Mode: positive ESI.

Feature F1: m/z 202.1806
62.0611 17% [C2H8NO+] / 75.0450 6% / 84.0453 6% / 85.0656 3% [C5H9O+] / 100.0251 4% /
102.0920 43% [C5H12NO+] / 123.1172 2% [C9H15+ loss of C2H9NO2] / 186.1003 4% / 197.9919 4% / 202.1805 100% [C11H24NO2+ precursor]
Annotation: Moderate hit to 4-Hydroxy-1-(2-hydroxyethyl)-2,2,6,6-tetramethylpiperidine, CC1(C)CC(O)CC(C)(C)N1CCO; C11H23NO2 as [M+H]+. The formula is firmer than the structure. Retention 1.1 min.

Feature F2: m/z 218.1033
83.0500 25% [C5H7O+] / 84.0453 68% [C4H6NO+] / 111.0447 58% [C6H7O2+] / 126.0555 80% [C6H8NO2+ loss of C3H8O3] / 129.0551 28% [C6H9O3+ loss of C3H7NO2] /
138.0553 100% [C7H8NO2+ loss of C2H8O3] / 155.0706 72% [C8H11O3+ loss of CH5NO2] / 173.0813 51% [C8H13O4+ loss of CH3NO] / 190.9537 24% / 218.1020 25% [C9H16NO5+ precursor]
Annotation: Ion formula C9H16NO5+; adduct and structure open. Confidence 1.00. Retention 1.2 min.

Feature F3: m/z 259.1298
151.0869 2% [C8H11N2O+] / 170.0816 1% [C8H12NO3+ loss of C3H7NO2] / 184.0848 12% [C8H12N2O3+•] / 185.0927 3% [C8H13N2O3+ loss of C3H6O2] / 212.0798 3% [C9H12N2O4+•] /
213.0874 7% [C9H13N2O4+ loss of C2H6O] / 223.1084 4% [C11H15N2O3+ loss of 2 H2O] / 244.1060 24% [C10H16N2O5+•] / 245.1097 2% / 259.1295 100% [C11H19N2O5+ precursor]
Annotation: Likely formula C11H18N2O5 ([M+H]+, ion C11H19N2O5+). Confidence 1.00. Retention 1.3 min.
Chance of each structure for C11H18N2O5 [M+H]+: aplysiapalythine C, CN=C1CC(O)(CO)CC(NCC(=O)O)=C1OC 0.29; COC1=C(NC=C(O)CO)CC(O)(CO)CC1=N (in silico) 0.06; not listed 0.65

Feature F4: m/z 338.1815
74.0610 17% [C3H8NO+] / 85.0294 16% [C4H5O2+] / 88.0766 12% [C4H10NO+] / 98.0608 12% [C5H8NO+] / 118.0868 16% [C5H12NO2+] /
160.0971 18% [C7H14NO3+] / 164.9208 25% / 174.1129 36% [C8H16NO3+] / 192.1235 33% [C8H18NO4+] / 338.1819 100% [C14H28NO8+ precursor]
Annotation: Ion formula C14H28NO8+; adduct and structure open. Confidence 0.95. Retention 1.1 min.

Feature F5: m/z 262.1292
58.0662 17% [C3H8N+] / 74.0610 29% [C3H8NO+] / 84.0452 20% [C4H6NO+] / 111.0448 16% [C6H7O2+] / 143.0021 15% /
144.0659 21% [C6H10NO3+] / 161.0125 22% / 244.1180 31% [C11H18NO5+ loss of H2O] / 246.1108 49% / 262.1298 100% [C11H20NO6+ precursor]
Annotation: Tentative composition C11H20NO6+. Confidence 0.75. Retention 1.4 min.

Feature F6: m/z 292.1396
74.0610 29% [C3H8NO+] / 84.0453 24% [C4H6NO+] / 85.0295 29% [C4H5O2+] / 87.0452 20% [C4H7O2+] / 88.0767 17% [C4H10NO+] /
98.0611 21% [C5H8NO+] / 116.0713 29% [C5H10NO2+] / 130.0868 34% [C6H12NO2+] / 274.1273 18% / 292.1398 100% [C12H22NO7+ precursor]
Annotation: Ion formula C12H22NO7+; adduct and structure open. Confidence 0.99. Retention 1.2 min.

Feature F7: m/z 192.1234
74.0610 23% [C3H8NO+] / 88.0766 13% [C4H10NO+] / 98.0608 19% [C5H8NO+ loss of C3H10O3] / 116.0712 10% [C5H10NO2+ loss of C3H8O2] / 118.0869 37% [C5H12NO2+ loss of C3H6O2] /
128.0197 15% / 142.0867 10% [C7H12NO2+ loss of CH6O2] / 160.0973 8% [C7H14NO3+ loss of CH4O] / 174.1129 33% [C8H16NO3+ loss of H2O] / 192.1234 100% [C8H18NO4+ precursor]
Annotation: Ion formula C8H18NO4+; adduct and structure open. Confidence 1.00. Retention 1.0 min.

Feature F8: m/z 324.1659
58.0662 24% [C3H8N+] / 74.0610 13% [C3H8NO+] / 87.0448 10% [C4H7O2+] / 88.0764 12% [C4H10NO+] / 130.0866 24% [C6H12NO2+] /
144.1023 10% [C7H14NO2+] / 160.0971 15% [C7H14NO3+] / 292.1402 10% [C12H22NO7+ loss of CH4O] / 306.1551 49% [C13H24NO7+ loss of H2O] / 324.1659 100% [C13H26NO8+ precursor]
Annotation: Likely formula C13H25NO8 ([M+H]+, ion C13H26NO8+). Confidence 0.84. Retention 1.1 min.

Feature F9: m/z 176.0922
56.0505 14% [C3H6N+] / 74.0610 16% [C3H8NO+] / 84.0453 100% [C4H6NO+ loss of C3H8O3] / 98.0608 14% [C5H8NO+ loss of C2H6O3] / 102.0557 34% [C4H8NO2+ loss of C3H6O2] /
116.0712 86% [C5H10NO2+ loss of C2H4O2] / 125.0030 22% / 144.0659 43% [C6H10NO3+ loss of CH4O] / 144.1023 34% / 176.0933 23% [C7H14NO4+ precursor]
Annotation: Likely formula C7H13NO4 ([M+H]+, ion C7H14NO4+). Confidence 0.91. Retention 1.4 min.

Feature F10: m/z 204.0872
84.0453 48% [C4H6NO+] / 85.0293 14% [C4H5O2+] / 96.0451 14% [C5H6NO+] / 98.0608 16% [C5H8NO+] / 126.0554 84% [C6H8NO2+ loss of C2H6O3] /
138.0553 100% [C7H8NO2+ loss of CH6O3] / 144.0658 45% [C6H10NO3+ loss of C2H4O2] / 168.0659 14% [C8H10NO3+ loss of 2 H2O] / 186.0765 11% [C8H12NO4+ loss of H2O] / 204.0874 10% [C8H14NO5+ precursor]
Annotation: Ion formula C8H14NO5+; adduct and structure open. Class: Organooxygen compounds. Possibly formed in the source. Confidence 1.00. Retention 1.2 min.

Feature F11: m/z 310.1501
74.0610 25% [C3H8NO+] / 87.0448 12% [C4H7O2+] / 98.0606 9% [C5H8NO+] / 116.0712 17% [C5H10NO2+] / 130.0867 44% [C6H12NO2+] /
139.0393 9% [C7H7O3+] / 260.1134 10% [C11H18NO6+ loss of CH6O2] / 274.1291 18% [C12H20NO6+ loss of 2 H2O] / 292.1393 81% [C12H22NO7+ loss of H2O] / 310.1501 100% [C12H24NO8+ precursor]
Annotation: Likely formula C12H23NO8 ([M+H]+, ion C12H24NO8+). Confidence 0.98. Retention 1.1 min.

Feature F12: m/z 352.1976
60.0818 13% [C3H10N+] / 83.0499 8% [C5H7O+] / 85.0293 10% [C4H5O2+] / 86.0973 9% [C5H12N+] / 88.0766 8% [C4H10NO+] /
98.0607 6% [C5H8NO+] / 99.0449 7% [C5H7O2+] / 130.0865 6% [C6H12NO2+] / 174.1128 14% [C8H16NO3+] / 352.1974 100% [C15H30NO8+ precursor]
Annotation: Ion formula C15H30NO8+; adduct and structure open. Confidence 1.00. Retention 1.2 min.

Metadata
Source given for the study: environmental samples
Preparation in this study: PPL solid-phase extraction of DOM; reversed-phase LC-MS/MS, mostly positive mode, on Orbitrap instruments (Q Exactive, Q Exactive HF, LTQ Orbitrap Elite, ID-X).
Sample: method: laboratory 12; material: marine dissolved organic matter, PPL extract; extract: PPL solid-phase extraction
Title: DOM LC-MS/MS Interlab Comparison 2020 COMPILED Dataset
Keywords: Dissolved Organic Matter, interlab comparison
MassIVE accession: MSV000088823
